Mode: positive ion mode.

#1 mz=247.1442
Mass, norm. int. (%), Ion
143.0341, 5, 
148.1120, 4, 
174.0915, 15, C11H12NO+ (C3H7NO lost)
174.1278, 12, C12H16N+ (C2H3NO2 lost)
176.1071, 3, 
184.1123, 3, 
200.0941, 4, 
201.0777, 3, 
202.1228, 100, C13H16NO+ (CH3NO lost)
212.1071, 9, C14H14NO+ (H2O + NH3 lost)
215.1181, 12, C13H15N2O+ (CH4O lost)
229.1367, 4, 
230.1177, 29, C14H16NO2+ (NH3 lost)
247.1446, 88, C14H19N2O2+ precursor
Call: Composition C14H19N2O2+; not identified further. Observed at 297 s.

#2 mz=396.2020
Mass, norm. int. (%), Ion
83.0498, 29, C5H7O+
111.0445, 31, C6H7O2+
125.0600, 92, C7H9O2+
297.1488, 24, C19H21O3+ (CH9NO4 lost)
315.1221, 24, 
315.1597, 49, C19H23O4+ (CH7NO3 lost)
333.1337, 32, C18H21O6+ (C2H9NO lost)
343.1180, 24, 
343.1547, 59, C20H23O5+ (2 H2O + NH3 lost)
361.1281, 66, 
361.1659, 100, C20H25O6+ (H2O + NH3 lost)
379.1387, 71, 
379.1774, 81, C20H27O7+ (NH3 lost)
396.2041, 61, C20H30NO7+ precursor
Call: Composition C20H30NO7+; not identified further. Observed at 300 s.

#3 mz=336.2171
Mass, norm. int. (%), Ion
89.0603, 7, 
95.0496, 2, C6H7O+
120.0811, 3, C8H10N+
133.0863, 4, 
180.1018, 2, C10H14NO2+ (C9H16O2 lost)
259.1145, 2, 
301.1451, 2, 
304.1899, 2, 
318.1354, 4, 
318.1711, 4, 
318.2069, 6, C19H28NO3+ (H2O lost)
319.1192, 2, 
319.1573, 5, 
336.2172, 100, C19H30NO4+ precursor
Call: Composition C19H30NO4+; not identified further. Observed at 281 s.

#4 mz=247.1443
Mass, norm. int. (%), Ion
110.0606, 3, C6H8NO+ (C8H11NO lost)
122.0604, 4, C7H8NO+ (C7H11NO lost)
124.0760, 31, C7H10NO+ (C7H9NO lost)
126.0916, 11, C7H12NO+ (C7H7NO lost)
136.0760, 2, C8H10NO+ (C6H9NO lost)
155.0705, 5, 
159.1172, 2, C12H15+ (C2H4N2O2 lost)
173.1079, 9, C11H13N2+ (C3H6O2 lost)
187.0878, 2, C11H11N2O+ (C3H8O lost)
202.0863, 3, C12H12NO2+ (C2H7N lost)
202.1228, 6, C13H16NO+ (CH3NO lost)
215.1182, 41, C13H15N2O+ (CH4O lost)
230.1185, 4, C14H16NO2+ (NH3 lost)
247.1448, 100, C14H19N2O2+ precursor
Call: Composition C14H19N2O2+; not identified further. Observed at 289 s.

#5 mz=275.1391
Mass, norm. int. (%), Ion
95.0498, 5, C6H7O+ (C9H12N2O2 lost)
124.0760, 5, C7H10NO+ (C8H9NO2 lost)
138.0551, 30, C7H8NO2+ (C8H11NO lost)
138.0915, 18, C8H12NO+ (C7H7NO2 lost)
150.0552, 15, C8H8NO2+ (C7H11NO lost)
150.0916, 14, C9H12NO+ (C6H7NO2 lost)
215.0834, 6, 
215.1185, 9, C13H15N2O+ (C2H4O2 lost)
230.1178, 9, C14H16NO2+ (CH3NO lost)
243.1136, 9, C14H15N2O2+ (CH4O lost)
247.1446, 5, C14H19N2O2+ (CO lost)
257.1284, 16, C15H17N2O2+ (H2O lost)
258.1129, 26, C15H16NO3+ (NH3 lost)
275.1393, 100, C15H19N2O3+ precursor
Call: Composition C15H19N2O3+; not identified further. Observed at 299 s.

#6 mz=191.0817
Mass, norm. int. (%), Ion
91.0549, 1, C7H7+ (C3H4N2O2 lost)
105.0704, 1, C8H9+ (C2H2N2O2 lost)
116.0497, 1, C8H6N+ (C2H5NO2 lost)
117.0704, 1, C9H9+ (CH2N2O2 lost)
118.0655, 3, C8H8N+ (C2H3NO2 lost)
131.0860, 1, 
135.0806, 1, C9H11O+ (CN2O lost)
145.0762, 5, C9H9N2+ (CH2O2 lost)
145.1011, 2, 
148.0758, 1, C9H10NO+ (HNCO lost)
149.0965, 1, 
173.0712, 12, C10H9N2O+ (H2O lost)
173.0961, 1, 
191.0817, 100, C10H11N2O2+ precursor
Call: C10H11N2O2+; most likely C10H10N2O2 as [M+H]+. No structure assigned. Observed at 277 s.

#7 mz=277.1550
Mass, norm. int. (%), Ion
120.0812, 42, C8H10N+ (C7H11NO3 lost)
124.0762, 4, 
130.0865, 100, C6H12NO2+ (C9H9NO lost)
147.1171, 5, C11H15+ (C4H6N2O3 lost)
157.0763, 8, C10H9N2+ (C5H12O3 lost)
161.1324, 3, 
176.1437, 5, C12H18N+ (C3H3NO3 lost)
190.1229, 12, C12H16NO+ (C3H5NO2 lost)
204.1387, 16, C13H18NO+ (C2H3NO2 lost)
217.0990, 5, 
232.1335, 41, C14H18NO2+ (CH3NO lost)
245.1292, 5, C14H17N2O2+ (CH4O lost)
259.1436, 4, 
277.1548, 69, C15H21N2O3+ precursor
Call: Tentative composition C15H21N2O3+. Observed at 260 s.

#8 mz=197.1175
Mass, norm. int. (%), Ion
91.0548, 9, C7H7+ (C4H10O3 lost)
93.0705, 14, C7H9+ (C4H8O3 lost)
105.0703, 11, C8H9+ (C3H8O3 lost)
107.0860, 43, C8H11+ (C3H6O3 lost)
109.1016, 16, C8H13+ (C3H4O3 lost)
119.0859, 10, C9H11+ (C2H6O3 lost)
133.1014, 50, 
135.1171, 46, C10H15+ (CH2O3 lost)
137.0600, 7, C8H9O2+ (C3H8O lost)
137.0962, 8, C9H13O+ (C2H4O2 lost)
151.1120, 9, C10H15O+ (CH2O2 lost)
161.0963, 34, C11H13O+ (2 H2O lost)
179.1068, 100, C11H15O2+ (H2O lost)
197.1176, 67, C11H17O3+ precursor
Call: Level 2: Loliolide | C11H16O3 | [M+H]+ | CC1(C)CC(O)CC2(C)OC(=O)C=C12. Belongs to Benzofurans. Observed at 269 s.

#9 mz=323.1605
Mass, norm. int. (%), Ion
84.0450, 21, C4H6NO+
98.0606, 8, C5H8NO+
120.0811, 100, C8H10N+
121.0650, 8, C8H9O+
124.0760, 8, C7H10NO+ (C9H13NO4 lost)
144.0658, 7, C6H10NO3+ (C10H13NO2 lost)
180.1020, 58, C10H14NO2+ (C6H9NO3 lost)
245.1281, 7, 
246.1130, 7, C14H16NO3+ (C2H7NO2 lost)
263.1396, 11, C14H19N2O3+ (C2H4O2 lost)
291.1347, 23, C15H19N2O4+ (CH4O lost)
305.1474, 12, 
306.1339, 10, C16H20NO5+ (NH3 lost)
323.1583, 26, C16H23N2O5+ precursor
Call: C16H23N2O5+; most likely C16H22N2O5 as [M+H]+. No structure assigned. Likely class: Carboxylic acids and derivatives. Observed at 276 s.
Structure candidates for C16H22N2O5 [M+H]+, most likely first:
COC(=O)C(N)CCC(=O)NC(Cc1ccccc1)C(=O)OC (in silico) 0.19
none of these 0.81

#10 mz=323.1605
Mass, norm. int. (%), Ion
84.0451, 17, C4H6NO+
120.0812, 100, C8H10N+
121.0652, 13, C8H9O+
124.0760, 14, C7H10NO+ (C9H13NO4 lost)
180.1020, 54, C10H14NO2+ (C6H9NO3 lost)
217.0974, 16, C12H13N2O2+ (C4H10O3 lost)
231.1133, 8, C13H15N2O2+ (C3H8O3 lost)
237.1239, 8, C12H17N2O3+ (C4H6O2 lost)
246.1126, 12, C14H16NO3+ (C2H7NO2 lost)
263.1396, 30, C14H19N2O3+ (C2H4O2 lost)
291.1341, 32, C15H19N2O4+ (CH4O lost)
305.1460, 18, 
306.1344, 22, C16H20NO5+ (NH3 lost)
323.1596, 82, C16H23N2O5+ precursor
Call: C16H23N2O5+; most likely C16H22N2O5 as [M+H]+. No structure assigned. Likely class: Carboxylic acids and derivatives. Observed at 270 s.
Structure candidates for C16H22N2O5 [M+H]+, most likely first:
COC(=O)C(N)CCC(=O)NC(Cc1ccccc1)C(=O)OC (in silico) 0.19
none of these 0.81

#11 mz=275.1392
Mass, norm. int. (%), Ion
101.0603, 34, C5H9O2+ (C10H10N2O lost)
136.0757, 4, C8H10NO+ (C7H9NO2 lost)
175.1233, 25, C11H15N2+ (C4H4O3 lost)
212.1076, 11, C14H14NO+ (CH5NO2 lost)
212.1365, 8, 
228.0890, 25, 
229.0979, 32, C13H13N2O2+ (C2H6O lost)
229.1353, 7, C14H17N2O+ (CH2O2 lost)
230.1170, 5, 
239.1199, 5, 
242.1052, 40, C14H14N2O2+•
243.1121, 5, 
257.1290, 100, C15H17N2O2+ (H2O lost)
275.1394, 97, C15H19N2O3+ precursor
Call: Composition C15H19N2O3+; not identified further. Observed at 283 s.

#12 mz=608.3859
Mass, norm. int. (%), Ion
86.0972, 4, 
87.0447, 16, C4H7O2+
89.0604, 100, C4H9O2+
93.0707, 6, C7H9+
96.1351, 4, 
99.0451, 5, C5H7O2+
111.0444, 6, C6H7O2+
125.0609, 6, C7H9O2+
133.0863, 73, 
177.1123, 12, C8H17O4+
265.2302, 5, 
287.0992, 6, C9H19O10+
592.7827, 6, 
Call: HO-PEG13-OH, OCCOCCOCCOCCOCCOCCOCCOCCOCCOCCOCCOCCOCCO; C26H54O14, [M+NH4]+. No standard was run. Likely class: Organooxygen compounds. Observed at 278 s.
Structure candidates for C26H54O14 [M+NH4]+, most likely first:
HO-PEG13-OH, OCCOCCOCCOCCOCCOCCOCCOCCOCCOCCOCCOCCOCCO 0.95
none of these 0.05

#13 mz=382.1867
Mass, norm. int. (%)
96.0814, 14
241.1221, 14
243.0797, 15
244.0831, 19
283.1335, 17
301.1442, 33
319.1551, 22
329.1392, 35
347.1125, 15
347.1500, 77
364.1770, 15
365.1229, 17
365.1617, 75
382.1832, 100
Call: Unknown. Observed at 278 s.

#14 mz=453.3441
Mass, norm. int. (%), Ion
100.1126, 16, C6H14N+
114.0918, 13, C6H12NO+
196.1698, 13, C12H22NO+
209.1652, 10, C12H21N2O+
210.1490, 4, C12H20NO2+
213.1964, 17, C12H25N2O+
223.1448, 3, C12H19N2O2+
226.1921, 5, C12H24N3O+
308.2698, 3, C18H34N3O+ (C6H11NO3 lost)
309.2534, 3, 
322.2492, 14, C18H32N3O2+ (C6H13NO2 lost)
326.2805, 15, C18H36N3O2+ (C6H9NO2 lost)
435.3334, 41, C24H43N4O3+ (H2O lost)
453.3439, 100, C24H45N4O4+ precursor
Call: C24H45N4O4+; most likely C24H44N4O4 as [M+H]+. No structure assigned. Likely class: Lactams. Observed at 276 s.
Structure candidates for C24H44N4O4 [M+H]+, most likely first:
O=C1CCCCCNC(=O)CCCCCNC(=O)CCCCC(=O)NCCCCCCN1 (in silico) 0.09
O=C1CCCCC(=O)NCCCCCCNC(=O)CCCCC(=O)NCCCCCCN1 0.08
O=C1CCCCCNC(=O)CCCCCNC(=O)CCCCCNC(=O)CCCCCN1 0.06
none of these 0.77

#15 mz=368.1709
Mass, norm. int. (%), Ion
241.1229, 17, C16H17O2+ (C2H9NO5 lost)
259.1331, 20, C16H19O3+ (C2H7NO4 lost)
273.1135, 15, C16H17O4+ (C2H9NO3 lost)
287.1282, 35, C17H19O4+ (CH7NO3 lost)
287.1642, 19, 
305.1387, 38, C17H21O5+ (CH5NO2 lost)
315.1230, 31, C18H19O5+ (2 H2O + NH3 lost)
315.1594, 27, 
333.1335, 77, C18H21O6+ (H2O + NH3 lost)
333.1704, 40, 
350.1607, 19, C18H24NO6+ (H2O lost)
351.1446, 100, C18H23O7+ (NH3 lost)
351.1816, 30, 
368.1705, 29, C18H26NO7+ precursor
Call: C18H26NO7+; most likely C18H22O7 as [M+NH4]+. No structure assigned. Observed at 289 s.

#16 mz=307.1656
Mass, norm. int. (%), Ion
122.0604, 19, C7H8NO+ (C9H15NO3 lost)
150.0552, 23, C8H8NO2+ (C8H15NO2 lost)
150.0913, 14, C9H12NO+ (C7H11NO3 lost)
154.0865, 22, C8H12NO2+ (C8H11NO2 lost)
202.1099, 13, C12H14N2O+•
219.1133, 44, C12H15N2O2+ (C4H8O2 lost)
220.1205, 18, C12H16N2O2+•
232.1336, 13, C14H18NO2+ (C2H5NO2 lost)
247.1446, 36, C14H19N2O2+ (C2H4O2 lost)
257.1288, 23, C15H17N2O2+ (CH6O2 lost)
262.1441, 15, C15H20NO3+ (CH3NO lost)
275.1391, 100, C15H19N2O3+ (CH4O lost)
290.1381, 13, 
307.1651, 98, C16H23N2O4+ precursor
Call: Composition C16H23N2O4+; not identified further. Observed at 278 s.

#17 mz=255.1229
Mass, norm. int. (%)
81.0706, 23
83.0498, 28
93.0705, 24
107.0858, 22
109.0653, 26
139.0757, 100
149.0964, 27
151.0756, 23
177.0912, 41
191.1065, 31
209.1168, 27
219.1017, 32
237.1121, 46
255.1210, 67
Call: Unknown. Observed at 283 s.

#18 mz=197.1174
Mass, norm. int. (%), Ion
86.0971, 16, 
93.0705, 16, C7H9+ (C4H8O3 lost)
105.0703, 16, C8H9+ (C3H8O3 lost)
107.0860, 64, C8H11+ (C3H6O3 lost)
109.1016, 19, C8H13+ (C3H4O3 lost)
119.0860, 12, C9H11+ (C2H6O3 lost)
133.1014, 58, 
135.1171, 41, C10H15+ (CH2O3 lost)
137.0600, 14, C8H9O2+ (C3H8O lost)
137.0962, 18, C9H13O+ (C2H4O2 lost)
151.1119, 14, C10H15O+ (CH2O2 lost)
161.0963, 40, C11H13O+ (2 H2O lost)
179.1067, 100, C11H15O2+ (H2O lost)
197.1172, 93, C11H17O3+ precursor
Call: Loliolide, C11H16O3, [M+H]+, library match (level 2). SMILES C1=C2C(C)(C)CC(O)CC2(C)OC1=O. Class: Organoheterocyclic compounds > Benzofurans. Observed at 275 s.

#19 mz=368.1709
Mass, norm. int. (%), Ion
241.1221, 19, C16H17O2+ (C2H9NO5 lost)
245.1173, 14, C15H17O3+ (C3H9NO4 lost)
269.1189, 16, C17H17O3+ (CH9NO4 lost)
269.1534, 18, 
287.1284, 36, C17H19O4+ (CH7NO3 lost)
287.1648, 22, 
305.1391, 40, C17H21O5+ (CH5NO2 lost)
315.1231, 35, C18H19O5+ (2 H2O + NH3 lost)
315.1595, 43, 
333.1338, 85, C18H21O6+ (H2O + NH3 lost)
333.1707, 50, 
351.1447, 100, C18H23O7+ (NH3 lost)
351.1872, 58, 
368.1689, 27, C18H26NO7+ precursor
Call: C18H26NO7+; most likely C18H22O7 as [M+NH4]+. No structure assigned. Observed at 295 s.

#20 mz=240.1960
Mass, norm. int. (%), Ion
86.0607, 10, C4H8NO+ (C10H18O lost)
87.0447, 20, C4H7O2+ (C10H19N lost)
98.0606, 5, C5H8NO+ (C9H18O lost)
104.0711, 74, C4H10NO2+ (C10H16 lost)
116.0710, 7, C5H10NO2+ (C9H16 lost)
163.0212, 6, 
165.0912, 10, 
170.1176, 7, C9H16NO2+ (C5H10 lost)
172.1334, 41, C9H18NO2+ (C5H8 lost)
180.1011, 4, 
191.0163, 9, 
222.1486, 3, 
223.1325, 6, 
240.1955, 100, C14H26NO2+ precursor
Call: Composition C14H26NO2+; not identified further. Observed at 294 s.

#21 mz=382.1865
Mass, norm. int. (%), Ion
82.0658, 28, 
250.1806, 27, C15H24NO2+ (C4H4O5 lost)
255.1386, 19, C17H19O2+ (C2H9NO5 lost)
283.1333, 24, C18H19O3+ (CH9NO4 lost)
287.1287, 23, C17H19O4+ (C2H9NO3 lost)
301.1439, 43, C18H21O4+ (CH7NO3 lost)
319.1551, 27, C18H23O5+ (CH5NO2 lost)
329.1391, 44, C19H21O5+ (2 H2O + NH3 lost)
329.1752, 18, 
347.1126, 16, 
347.1498, 91, C19H23O6+ (H2O + NH3 lost)
364.1738, 16, 
365.1606, 100, C19H25O7+ (NH3 lost)
382.1873, 46, C19H28NO7+ precursor
Call: Composition C19H28NO7+; not identified further. Observed at 298 s.

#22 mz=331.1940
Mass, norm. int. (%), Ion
81.0706, 14, C6H9+
93.0705, 12, C7H9+
95.0497, 6, C6H7O+
95.0860, 9, C7H11+
107.0860, 10, C8H11+
121.0651, 6, C8H9O+
121.1015, 6, C9H13+
123.1171, 7, C9H15+
129.0737, 6, C7H13S+
131.0856, 5, C10H11+
135.0806, 9, C9H11O+ (C8H20O3S lost)
173.1326, 12, C13H17+ (C4H14O4S lost)
187.1485, 5, C14H19+ (C3H12O4S lost)
331.1959, 100, C17H31O4S+ precursor
Call: C17H31O4S+ fits the precursor and fragments; [M+H]+ of C17H30O4S. Structure not assigned. Observed at 290 s.

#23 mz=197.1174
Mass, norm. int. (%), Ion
91.0547, 6, C7H7+ (C4H10O3 lost)
93.0704, 12, C7H9+ (C4H8O3 lost)
105.0703, 9, C8H9+ (C3H8O3 lost)
107.0859, 38, C8H11+ (C3H6O3 lost)
109.1016, 4, C8H13+ (C3H4O3 lost)
119.0858, 7, C9H11+ (C2H6O3 lost)
121.0651, 4, C8H9O+ (C3H8O2 lost)
133.1014, 40, 
135.1170, 54, C10H15+ (CH2O3 lost)
137.0962, 6, C9H13O+ (C2H4O2 lost)
151.1119, 6, C10H15O+ (CH2O2 lost)
161.0962, 31, C11H13O+ (2 H2O lost)
179.1068, 100, C11H15O2+ (H2O lost)
197.1174, 90, C11H17O3+ precursor
Call: [M+H]+, C11H16O3, CC1(C)CC(O)CC2(C)OC(=O)C=C12, Loliolide [level 2]. Compound class: Organoheterocyclic compounds > Benzofurans. Observed at 290 s.

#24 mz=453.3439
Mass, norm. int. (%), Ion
96.0813, 15, C6H10N+
113.1077, 9, C6H13N2+
114.0917, 41, C6H12NO+
208.1811, 3, 
209.1649, 48, C12H21N2O+
226.1914, 13, C12H24N3O+
227.1755, 6, C12H23N2O2+
228.1595, 12, C12H22NO3+
321.2646, 3, 
322.2489, 41, C18H32N3O2+ (C6H13NO2 lost)
339.2754, 4, 
340.2596, 6, C18H34N3O3+ (C6H11NO lost)
435.3333, 75, C24H43N4O3+ (H2O lost)
453.3437, 100, C24H45N4O4+ precursor
Call: Composition C24H45N4O4+; not identified further. Likely class: Lactams. Observed at 264 s.

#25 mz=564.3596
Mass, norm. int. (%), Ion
87.0447, 10, C4H7O2+
89.0603, 100, C4H9O2+
131.0708, 4, C6H11O3+
133.0862, 69, 
175.0973, 3, C8H15O4+
177.1124, 17, C8H17O4+
547.3358, 6, C24H51O13+ (NH3 lost)
Call: Level 2: dodecaethylene glycol | C24H50O13 | [M+NH4]+ | OCCOCCOCCOCCOCCOCCOCCOCCOCCOCCOCCOCCO. Compound class: Organic oxygen compounds / Organooxygen compounds. Observed at 268 s.

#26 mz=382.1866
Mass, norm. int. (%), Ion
241.1223, 16, C16H17O2+ (C3H11NO5 lost)
255.1385, 16, C17H19O2+ (C2H9NO5 lost)
273.1490, 13, C17H21O3+ (C2H7NO4 lost)
283.1333, 22, C18H19O3+ (CH9NO4 lost)
287.1287, 20, C17H19O4+ (C2H9NO3 lost)
301.1436, 45, C18H21O4+ (CH7NO3 lost)
319.1176, 15, C17H19O6+ (C2H9NO lost)
319.1551, 29, C18H23O5+ (CH5NO2 lost)
329.1386, 51, C19H21O5+ (2 H2O + NH3 lost)
329.1752, 17, 
347.1126, 17, 
347.1497, 100, C19H23O6+ (H2O + NH3 lost)
365.1228, 17, 
365.1613, 93, C19H25O7+ (NH3 lost)
Call: Composition C19H28NO7+; not identified further. Observed at 286 s.

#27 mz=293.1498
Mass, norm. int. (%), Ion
124.0760, 32, C7H10NO+ (C8H11NO3 lost)
132.0810, 19, C9H10N+ (C6H11NO4 lost)
138.0553, 11, C7H8NO2+ (C8H13NO2 lost)
138.0915, 21, C8H12NO+ (C7H9NO3 lost)
178.0865, 15, C10H12NO2+ (C5H9NO2 lost)
196.0970, 12, C10H14NO3+ (C5H7NO lost)
202.1229, 13, C13H16NO+ (C2H5NO3 lost)
230.1176, 10, C14H16NO2+ (CH5NO2 lost)
247.1449, 45, C14H19N2O2+ (CH2O2 lost)
248.1281, 20, C14H18NO3+ (CH3NO lost)
261.1241, 12, C14H17N2O3+ (CH4O lost)
261.1599, 11, 
275.1375, 17, 
293.1495, 100, C15H21N2O4+ precursor
Call: Composition C15H21N2O4+; not identified further. Observed at 277 s.

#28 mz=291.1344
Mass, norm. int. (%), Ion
122.0605, 7, C7H8NO+ (C8H11NO3 lost)
124.0761, 19, C7H10NO+ (C8H9NO3 lost)
138.0915, 5, C8H12NO+ (C7H7NO3 lost)
202.1228, 5, C13H16NO+ (C2H3NO3 lost)
231.1146, 12, 
241.0975, 5, C14H13N2O2+ (CH6O2 lost)
245.1287, 8, C14H17N2O2+ (CH2O2 lost)
246.1125, 12, C14H16NO3+ (CH3NO lost)
259.1082, 15, C14H15N2O3+ (CH4O lost)
259.1444, 15, 
273.1237, 22, C15H17N2O3+ (H2O lost)
273.1594, 10, 
274.1079, 10, C15H16NO4+ (NH3 lost)
291.1343, 100, C15H19N2O4+ precursor
Call: Composition C15H19N2O4+; not identified further. Observed at 258 s.

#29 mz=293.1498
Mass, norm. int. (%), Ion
124.0760, 10, C7H10NO+ (C8H11NO3 lost)
136.0759, 13, C8H10NO+ (C7H11NO3 lost)
138.0915, 11, C8H12NO+ (C7H9NO3 lost)
162.0914, 5, C10H12NO+ (C5H9NO3 lost)
206.1177, 6, C12H16NO2+ (C3H5NO2 lost)
230.1174, 5, C14H16NO2+ (CH5NO2 lost)
233.1316, 6, 
247.1454, 13, C14H19N2O2+ (CH2O2 lost)
248.1281, 11, C14H18NO3+ (CH3NO lost)
261.1242, 14, C14H17N2O3+ (CH4O lost)
261.1602, 6, 
275.1389, 17, 
276.1231, 21, C15H18NO4+ (NH3 lost)
293.1501, 100, C15H21N2O4+ precursor
Call: Composition C15H21N2O4+; not identified further. Observed at 260 s.
Structure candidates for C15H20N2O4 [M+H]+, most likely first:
Epiderstatin, CC1CC(C)C(O)=NC1=CC(=O)CC1CC(=O)N=C(O)C1 0.42
CC1CC(C)C(O)=C(C(=N)CC2CC(=O)NC(=O)C2)C1=O 0.16
CC1(C)CC(=O)C(C(=N)CC2CC(=O)NC(=O)C2)=C(O)C1 0.09
Bripiodionen, CC(C)C1OC(=C2C(=O)C(CC(N)=O)N=C2O)C=CC1C 0.06
none of these 0.27

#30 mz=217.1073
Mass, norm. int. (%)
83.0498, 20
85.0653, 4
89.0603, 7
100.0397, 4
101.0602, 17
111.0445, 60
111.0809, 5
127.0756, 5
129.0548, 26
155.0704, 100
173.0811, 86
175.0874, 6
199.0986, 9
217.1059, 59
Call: Unassigned. Observed at 277 s.

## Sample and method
Source given for the study: environmental samples
Mass spectrometer: Q Exactive
Study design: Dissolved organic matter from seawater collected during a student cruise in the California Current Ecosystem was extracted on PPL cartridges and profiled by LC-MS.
Extract: solid-phase extraction, PPL cartridge
Material: seawater dissolved organic matter
Setting: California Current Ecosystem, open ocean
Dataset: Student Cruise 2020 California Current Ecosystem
